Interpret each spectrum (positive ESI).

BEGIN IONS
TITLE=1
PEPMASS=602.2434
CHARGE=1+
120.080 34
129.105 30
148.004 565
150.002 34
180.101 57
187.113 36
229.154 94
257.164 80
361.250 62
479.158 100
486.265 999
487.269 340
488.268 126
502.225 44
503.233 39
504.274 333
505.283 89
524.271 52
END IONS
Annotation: taurodeoxycholic acid 3-sulfate, CC(CCC(=O)NCCS(=O)(=O)O)C1CCC2C3CCC4CC(OS(=O)(=O)O)CCC4(C)C3CC(O)C12C or a close isomer (C26H45NO9S2, [M+Na]+). Estimated probability 0.97. RT 4.3 min.
Peak assignments: 505.283 C25H45O8S+ (loss of CNNaOS) | 504.274 C26H43NNaO5S+ (loss of H2O4S) | 486.265 C25H42O7S+• | 180.101 C10H14NO2+
Candidates for C26H45NO9S2 [M+Na]+, with the chance of each: taurodeoxycholic acid 3-sulfate, CC(CCC(=O)NCCS(=O)(=O)O)C1CCC2C3CCC4CC(OS(=O)(=O)O)CCC4(C)C3CC(O)C12C 0.35 | Taurochenodeoxycholic acid 3-sulfate, CC(CCC(=O)NCCS(=O)(=O)O)C1CCC2C3C(O)CC4CC(OS(=O)(=O)O)CCC4(C)C3CCC12C 0.08 | Taurochenodeoxycholic acid 7-sulfate, CC(CCC(=O)NCCS(=O)(=O)O)C1CCC2C3C(OS(=O)(=O)O)CC4CC(O)CCC4(C)C3CCC12C 0.05 | not listed 0.52

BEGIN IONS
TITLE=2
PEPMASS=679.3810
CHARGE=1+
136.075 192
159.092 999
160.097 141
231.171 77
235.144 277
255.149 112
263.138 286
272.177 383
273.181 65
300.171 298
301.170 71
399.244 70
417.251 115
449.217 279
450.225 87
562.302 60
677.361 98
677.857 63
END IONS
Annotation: Ion C36H51N6O7+, likely [M+H]+ of C36H50N6O7; structure open. Estimated probability 0.95. RT 4.2 min.
Peak assignments: 562.302 C31H40N5O5+ | 449.217 C25H29N4O4+ | 301.170 C21H21N2+ | 300.171 C17H22N3O2+ | 263.138 C14H19N2O3+ | 255.149 C16H19N2O+ | 235.144 C13H19N2O2+ | 159.092 C10H11N2+ | 136.075 C8H10NO+
Candidates for C36H50N6O7 [M+H]+, with the chance of each: CC(C)CC(NC(=O)C(Cc1c[nH]c2ccccc12)NC(=O)C(NC(=O)C(N)Cc1ccc(O)cc1)C(C)C)C(=O)NC(C(=O)O)C(C)C (in silico) 0.06 | CCC(C)C(NC(=O)C(Cc1c[nH]c2ccccc12)NC(=O)C(NC(=O)C(N)Cc1ccc(O)cc1)C(C)C)C(=O)NC(C(=O)O)C(C)C (in silico) 0.04 | not listed 0.90

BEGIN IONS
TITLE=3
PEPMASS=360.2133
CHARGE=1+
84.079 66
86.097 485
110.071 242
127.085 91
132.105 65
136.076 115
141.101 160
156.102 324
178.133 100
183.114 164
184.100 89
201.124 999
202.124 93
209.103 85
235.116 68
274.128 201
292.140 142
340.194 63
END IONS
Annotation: Ion C16H30N3O6+, likely [M+H]+ of C16H29N3O6; structure open. Estimated probability 0.91. RT 3.2 min.
Peak assignments: 274.128 C12H20NO6+ (loss of C4H10N2) | 209.103 C8H17O6+ | 201.124 C9H17N2O3+ | 178.133 C10H16N3+ | 156.102 C8H14NO2+ | 136.076 C8H10NO+ | 110.071 C5H8N3+ | 86.097 C5H12N+

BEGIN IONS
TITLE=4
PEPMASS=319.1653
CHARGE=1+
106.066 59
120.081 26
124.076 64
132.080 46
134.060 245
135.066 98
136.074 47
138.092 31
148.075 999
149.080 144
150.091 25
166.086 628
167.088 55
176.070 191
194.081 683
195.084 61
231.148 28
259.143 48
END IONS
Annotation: Ion C17H23N2O4+, likely [M+H]+ of C17H22N2O4; structure open. Estimated probability 0.88. RT 3.8 min.
Peak assignments: 259.143 C15H19N2O2+ (loss of C2H4O2) | 194.081 C10H12NO3+ | 176.070 C10H10NO2+ | 166.086 C9H12NO2+ | 148.075 C9H10NO+ | 135.066 C5H11O4+ | 134.060 C8H8NO+ | 132.080 C9H10N+ | 124.076 C7H10NO+ | 106.066 C7H8N+

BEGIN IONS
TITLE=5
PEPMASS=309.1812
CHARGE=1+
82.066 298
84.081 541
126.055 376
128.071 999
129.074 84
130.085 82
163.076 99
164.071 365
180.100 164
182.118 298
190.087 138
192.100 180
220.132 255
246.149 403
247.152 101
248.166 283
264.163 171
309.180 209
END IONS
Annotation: Composition C16H25N2O4+; not identified further. Estimated probability 0.97. RT 3.7 min.
Peak assignments: 309.180 C16H25N2O4+ precursor | 246.149 C15H20NO2+ (loss of CH5NO2) | 190.087 C11H12NO2+ | 182.118 C10H16NO2+ | 164.071 C9H10NO2+ | 163.076 C10H11O2+ | 128.071 C6H10NO2+ | 126.055 C6H8NO2+ | 84.081 C5H10N+ | 82.066 C5H8N+

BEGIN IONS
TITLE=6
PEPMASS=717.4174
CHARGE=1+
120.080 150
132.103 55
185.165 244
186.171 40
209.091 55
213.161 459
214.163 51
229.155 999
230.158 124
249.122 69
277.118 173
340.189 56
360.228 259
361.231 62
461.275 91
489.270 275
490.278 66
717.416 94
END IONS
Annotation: Ion C36H57N6O9+, likely [M+H]+ of C36H56N6O9; structure open. Estimated probability 0.99. RT 4.0 min.
Peak assignments: 717.416 C36H57N6O9+ precursor | 489.270 C25H37N4O6+ | 360.228 C20H30N3O3+ | 277.118 C14H17N2O4+ | 229.155 C11H21N2O3+ | 213.161 C11H21N2O2+ | 185.165 C10H21N2O+ | 120.080 C8H10N+

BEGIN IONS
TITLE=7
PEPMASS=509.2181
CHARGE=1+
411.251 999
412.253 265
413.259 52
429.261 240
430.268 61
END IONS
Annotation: Ion C24H38NaO8S+, likely [M+Na]+ of C24H38O8S; structure open. Likely class: Steroids and steroid derivatives. Estimated probability 0.99. RT 4.5 min.
Peak assignments: 429.261 C24H38NaO5+ (loss of SO3) | 411.251 C24H36NaO4+ (loss of H2O4S)
Candidates for C24H38O8S [M+Na]+, with the chance of each: CC(CCC(=O)O)C1CCC2C3C(O)CC4CC(OS(=O)(=O)O)CCC4(C)C3CC(=O)C12C (in silico) 0.13 | CC(CCC(=O)O)C1CCC2C3C(OS(=O)(=O)O)CC4CC(=O)CCC4(C)C3CC(O)C12C 0.13 | CC(CCC(=O)O)C1CCC2C3C(=O)CC4CC(O)CCC4(C)C3CC(OS(=O)(=O)O)C12C (in silico) 0.03 | not listed 0.71

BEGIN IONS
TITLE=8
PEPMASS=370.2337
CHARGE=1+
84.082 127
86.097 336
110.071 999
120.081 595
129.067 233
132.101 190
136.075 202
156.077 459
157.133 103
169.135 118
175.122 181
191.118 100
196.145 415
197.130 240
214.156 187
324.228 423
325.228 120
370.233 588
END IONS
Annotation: Composition C18H32N3O5+; not identified further. Estimated probability 0.94. RT 2.9 min.
Peak assignments: 370.233 C18H32N3O5+ precursor | 324.228 C17H30N3O3+ (loss of CH2O2) | 196.145 C10H18N3O+ | 191.118 C11H15N2O+ | 157.133 C8H17N2O+ | 156.077 C6H10N3O2+ | 132.101 C6H14NO2+ | 129.067 C5H9N2O2+ | 120.081 C8H10N+ | 110.071 C5H8N3+

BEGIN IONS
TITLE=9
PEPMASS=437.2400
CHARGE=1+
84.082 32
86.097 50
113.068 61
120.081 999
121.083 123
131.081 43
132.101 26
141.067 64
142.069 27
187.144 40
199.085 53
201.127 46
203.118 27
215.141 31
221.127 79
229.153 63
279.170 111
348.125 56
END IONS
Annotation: Ion C21H33N4O6+, likely [M+H]+ of C21H32N4O6; structure open. Likely class: Polypeptides. Estimated probability 0.94. RT 3.3 min.
Peak assignments: 279.170 C15H23N2O3+ | 201.127 C14H17O+ | 187.144 C9H19N2O2+ | 131.081 C5H11N2O2+ | 120.081 C8H10N+ | 86.097 C5H12N+

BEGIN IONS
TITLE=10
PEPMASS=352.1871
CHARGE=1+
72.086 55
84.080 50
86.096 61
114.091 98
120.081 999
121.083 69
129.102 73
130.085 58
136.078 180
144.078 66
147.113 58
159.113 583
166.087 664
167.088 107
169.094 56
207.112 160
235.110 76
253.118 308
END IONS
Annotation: Ion C17H26N3O5+, likely [M+H]+ of C17H25N3O5; structure open. Estimated probability 0.96. RT 2.8 min.
Peak assignments: 253.118 C12H17N2O4+ (loss of C5H9NO) | 166.087 C9H12NO2+ | 159.113 C7H15N2O2+ | 147.113 C6H15N2O2+ | 129.102 C6H13N2O+ | 120.081 C8H10N+ | 114.091 C6H12NO+ | 86.096 C5H12N+ | 84.080 C5H10N+

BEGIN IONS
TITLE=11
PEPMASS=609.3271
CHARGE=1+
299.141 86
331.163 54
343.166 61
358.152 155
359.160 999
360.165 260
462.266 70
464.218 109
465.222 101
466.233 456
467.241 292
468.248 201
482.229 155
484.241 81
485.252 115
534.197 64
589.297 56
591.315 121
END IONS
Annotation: Ion C33H45N4O7+, likely [M+H]+ of C33H44N4O7; structure open. Estimated probability 0.97. RT 3.9 min.
Peak assignments: 485.252 C28H37O7+ | 482.229 C26H32N3O6+ | 468.248 C26H34N3O5+ | 467.241 C26H33N3O5+• | 466.233 C26H32N3O5+ | 464.218 C26H30N3O5+ | 359.160 C19H23N2O5+ | 358.152 C19H22N2O5+• | 343.166 C19H23N2O4+

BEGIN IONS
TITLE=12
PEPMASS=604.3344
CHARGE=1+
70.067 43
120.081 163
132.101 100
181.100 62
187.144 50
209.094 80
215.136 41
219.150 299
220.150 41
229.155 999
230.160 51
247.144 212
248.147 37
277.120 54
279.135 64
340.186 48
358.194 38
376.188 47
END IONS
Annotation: Ion C30H46N5O8+, likely [M+H]+ of C30H45N5O8; structure open. Estimated probability 0.98. RT 3.6 min.
Peak assignments: 340.186 C16H26N3O5+ | 247.144 C14H19N2O2+ | 229.155 C11H21N2O3+ | 219.150 C13H19N2O+ | 187.144 C9H19N2O2+ | 132.101 C6H14NO2+ | 120.081 C8H10N+
Candidates for C30H45N5O8 [M+H]+, with the chance of each: CC(C)CC(NC(=O)C1CCCN1C(=O)C(CCC(=O)O)NC(=O)C(Cc1ccccc1)NC(=O)C(N)C(C)C)C(=O)O (in silico) 0.04 | CCC(C)C(NC(=O)C1CCCN1C(=O)C(CCC(=O)O)NC(=O)C(Cc1ccccc1)NC(=O)C(N)C(C)C)C(=O)O (in silico) 0.04 | CCC(C)C(NC(=O)C1CCCN1C(=O)C(CCC(=O)O)NC(=O)C(NC(=O)C(N)Cc1ccccc1)C(C)C)C(=O)O (in silico) 0.03 | not listed 0.89

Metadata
Source: Mus musculus
Acquired on: impact
Preparation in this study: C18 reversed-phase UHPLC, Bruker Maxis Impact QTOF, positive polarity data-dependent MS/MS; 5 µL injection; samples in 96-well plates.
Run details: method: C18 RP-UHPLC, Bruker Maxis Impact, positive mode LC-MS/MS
